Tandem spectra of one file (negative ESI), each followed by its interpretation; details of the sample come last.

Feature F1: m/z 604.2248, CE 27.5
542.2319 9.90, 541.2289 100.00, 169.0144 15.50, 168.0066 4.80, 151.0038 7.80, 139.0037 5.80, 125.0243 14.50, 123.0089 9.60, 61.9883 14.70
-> Formula only (level 4): ion C26H38NO15-; adduct uncertain.
Peak formulas, by exact mass: 125.0243 = C6H5O3-; 169.0144 = C7H5O5-

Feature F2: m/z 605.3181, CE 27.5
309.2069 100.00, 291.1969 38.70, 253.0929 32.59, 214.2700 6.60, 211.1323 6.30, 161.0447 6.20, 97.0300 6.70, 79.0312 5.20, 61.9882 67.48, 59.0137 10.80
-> Composition C29H49O13-; not identified further. Estimated probability 0.97.
Peak formulas, by exact mass: 59.0137 = C2H3O2-; 97.0300 = C5H5O2-; 253.0929 = C9H17O8-; 291.1969 = C18H27O3-; 309.2069 = C18H29O4-

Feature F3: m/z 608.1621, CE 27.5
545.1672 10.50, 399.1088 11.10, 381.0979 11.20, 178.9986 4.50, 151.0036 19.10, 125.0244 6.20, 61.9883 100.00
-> Composition C27H30NO15-; not identified further. Estimated probability 0.93.
Peak formulas, by exact mass: 125.0244 = C6H5O3-; 381.0979 = C21H17O7-; 399.1088 = C21H19O8-

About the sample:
Organism listed for the study: Saraca dives
MS platform: Q Exactive
Dataset: Reference metabolome of Saraca dives, several tissues, redundant spectra removed
